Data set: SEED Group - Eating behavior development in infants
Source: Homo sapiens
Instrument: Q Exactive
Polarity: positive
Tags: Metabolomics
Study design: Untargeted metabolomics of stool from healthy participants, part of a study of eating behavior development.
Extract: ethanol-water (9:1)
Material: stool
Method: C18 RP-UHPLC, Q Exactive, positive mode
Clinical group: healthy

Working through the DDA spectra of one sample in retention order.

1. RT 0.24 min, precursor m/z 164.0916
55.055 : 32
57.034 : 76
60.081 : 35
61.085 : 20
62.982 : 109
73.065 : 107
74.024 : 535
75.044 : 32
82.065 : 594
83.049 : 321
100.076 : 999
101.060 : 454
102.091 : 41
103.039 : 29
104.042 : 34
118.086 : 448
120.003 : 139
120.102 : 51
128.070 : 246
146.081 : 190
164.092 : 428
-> Fragment formulas: 101.060 C5H9O2+, 100.076 C5H10NO+, 82.065 C5H8N+, 74.024 C2H4NO2+. Likely formula C6H13NO4 ([M+H]+, ion C6H14NO4+).

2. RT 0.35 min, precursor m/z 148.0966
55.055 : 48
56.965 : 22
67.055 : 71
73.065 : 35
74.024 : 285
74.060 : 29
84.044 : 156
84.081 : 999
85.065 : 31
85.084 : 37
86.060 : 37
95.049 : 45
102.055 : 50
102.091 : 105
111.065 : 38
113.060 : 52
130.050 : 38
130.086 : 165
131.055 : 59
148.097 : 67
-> Peaks explained: 130.086 C6H12NO2+, 102.091 C5H12NO+, 84.081 C5H10N+, 84.044 C4H6NO+, 74.024 C2H4NO2+, 67.055 C5H7+. Composition C6H14NO3+; not identified further. Likely class: Carboxylic acids and derivatives.

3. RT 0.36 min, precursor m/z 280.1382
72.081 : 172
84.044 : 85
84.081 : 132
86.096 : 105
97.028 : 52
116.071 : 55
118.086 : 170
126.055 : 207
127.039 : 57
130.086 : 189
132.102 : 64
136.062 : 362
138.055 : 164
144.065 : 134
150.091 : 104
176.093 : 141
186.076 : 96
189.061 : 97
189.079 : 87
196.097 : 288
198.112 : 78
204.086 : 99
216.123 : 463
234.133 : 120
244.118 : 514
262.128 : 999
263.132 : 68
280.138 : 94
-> Fragments: 262.128 C11H20NO6+, 244.118 C11H18NO5+, 216.123 C10H18NO4+. Likely formula C11H21NO7 ([M+H]+, ion C11H22NO7+).
Structure candidates for C11H21NO7 [M+H]+, most likely first: 0.06 CC(C)C(NC(C=O)C(O)C(O)C(O)CO)C(=O)O; 0.04 N-(1-Deoxy-1-fructosyl)valine, CC(C)C(NCC1(O)OC(CO)C(O)C1O)C(=O)O; 0.90 other

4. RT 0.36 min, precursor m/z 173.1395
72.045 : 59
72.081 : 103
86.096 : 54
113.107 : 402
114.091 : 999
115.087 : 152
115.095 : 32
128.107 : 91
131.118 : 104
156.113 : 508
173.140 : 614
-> Neutral losses: H3N (ammonia) to 156.113. Putatively Acetylagmatine (C7H16N4O, [M+H]+): C(N)(N)=NCCCCNC(C)=O

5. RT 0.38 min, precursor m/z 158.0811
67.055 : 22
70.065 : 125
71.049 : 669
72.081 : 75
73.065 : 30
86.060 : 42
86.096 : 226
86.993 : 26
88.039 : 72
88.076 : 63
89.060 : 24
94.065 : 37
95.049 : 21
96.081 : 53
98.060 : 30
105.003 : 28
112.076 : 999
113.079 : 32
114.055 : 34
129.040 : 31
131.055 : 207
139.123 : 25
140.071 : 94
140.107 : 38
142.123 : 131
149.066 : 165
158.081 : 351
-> Peaks explained: 112.076 C6H10NO+, 71.049 C4H7O+. Composition C7H12NO3+; not identified further.

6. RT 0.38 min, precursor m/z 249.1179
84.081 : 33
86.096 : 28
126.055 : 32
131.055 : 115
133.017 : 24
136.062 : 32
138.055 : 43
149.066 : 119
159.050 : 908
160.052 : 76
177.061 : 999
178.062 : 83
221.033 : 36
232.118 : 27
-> Unknown.

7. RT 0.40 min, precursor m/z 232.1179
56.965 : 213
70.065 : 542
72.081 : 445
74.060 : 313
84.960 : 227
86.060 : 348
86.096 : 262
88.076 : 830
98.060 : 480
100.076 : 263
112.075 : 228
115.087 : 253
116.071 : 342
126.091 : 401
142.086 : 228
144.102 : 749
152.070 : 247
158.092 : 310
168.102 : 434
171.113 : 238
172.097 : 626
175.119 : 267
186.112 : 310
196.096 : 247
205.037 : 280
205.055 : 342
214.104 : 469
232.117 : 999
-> Assigned ions: 172.097 C8H14NO3+, 144.102 C7H14NO2+, 98.060 C5H8NO+, 88.076 C4H10NO+, 72.081 C4H10N+, 70.065 C4H8N+. Likely formula C10H17NO5 ([M+H]+, ion C10H18NO5+).

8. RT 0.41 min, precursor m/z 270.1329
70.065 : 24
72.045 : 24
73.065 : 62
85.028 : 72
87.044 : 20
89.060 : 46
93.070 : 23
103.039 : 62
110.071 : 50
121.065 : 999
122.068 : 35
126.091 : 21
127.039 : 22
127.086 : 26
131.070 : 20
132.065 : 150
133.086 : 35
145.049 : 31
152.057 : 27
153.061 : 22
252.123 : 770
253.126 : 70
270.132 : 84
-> Peaks explained: 252.123 C13H18NO4+, 121.065 C8H9O+. Likely formula C13H19NO5 ([M+H]+, ion C13H20NO5+).

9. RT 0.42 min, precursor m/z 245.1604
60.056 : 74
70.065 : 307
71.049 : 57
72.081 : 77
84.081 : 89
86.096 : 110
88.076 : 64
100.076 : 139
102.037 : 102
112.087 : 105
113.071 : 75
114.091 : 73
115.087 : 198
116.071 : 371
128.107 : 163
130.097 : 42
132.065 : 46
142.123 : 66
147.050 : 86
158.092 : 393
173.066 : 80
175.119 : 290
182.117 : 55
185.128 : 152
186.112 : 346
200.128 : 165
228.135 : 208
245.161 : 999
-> Fragment formulas: 158.092 C6H12N3O2+, 116.071 C5H10NO2+. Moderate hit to C4:0 N-Acyl Arginine, CCCC(=O)NC(CCCN=C(N)N)C(=O)O; C10H20N4O3 as [M+H]+. The formula is firmer than the structure.

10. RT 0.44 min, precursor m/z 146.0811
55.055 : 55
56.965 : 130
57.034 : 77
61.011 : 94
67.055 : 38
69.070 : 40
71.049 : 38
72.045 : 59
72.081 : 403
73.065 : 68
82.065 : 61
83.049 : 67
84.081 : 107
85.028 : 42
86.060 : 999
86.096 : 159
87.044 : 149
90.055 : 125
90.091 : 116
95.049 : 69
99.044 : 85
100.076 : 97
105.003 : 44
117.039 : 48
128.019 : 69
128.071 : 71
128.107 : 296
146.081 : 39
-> Main product ions: 90.091 C4H12NO+, 90.055 C3H8NO2+, 87.044 C4H7O2+, 86.060 C4H8NO+, 84.081 C5H10N+, 72.081 C4H10N+. Likely formula C6H11NO3 ([M+H]+, ion C6H12NO3+).

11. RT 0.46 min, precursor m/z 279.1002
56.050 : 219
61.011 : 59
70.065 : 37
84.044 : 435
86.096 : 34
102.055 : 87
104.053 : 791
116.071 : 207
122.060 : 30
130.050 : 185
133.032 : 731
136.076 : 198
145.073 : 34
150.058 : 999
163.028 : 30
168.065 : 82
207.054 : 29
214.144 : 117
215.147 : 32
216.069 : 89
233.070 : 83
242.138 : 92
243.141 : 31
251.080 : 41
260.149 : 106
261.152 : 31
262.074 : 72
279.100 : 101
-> gamma-Glutamylmethionine, C10H18N2O5S, [M+H]+, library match (level 2). SMILES CSCCC(N=C(O)CCC(N)C(=O)O)C(=O)O

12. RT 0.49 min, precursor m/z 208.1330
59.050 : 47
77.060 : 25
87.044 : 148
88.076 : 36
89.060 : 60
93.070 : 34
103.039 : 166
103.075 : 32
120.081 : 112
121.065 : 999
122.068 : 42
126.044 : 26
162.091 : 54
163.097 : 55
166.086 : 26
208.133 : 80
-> Fragments: 121.065 C8H9O+, 120.081 C8H10N+, 87.044 C4H7O2+. Composition C12H18NO2+; not identified further.
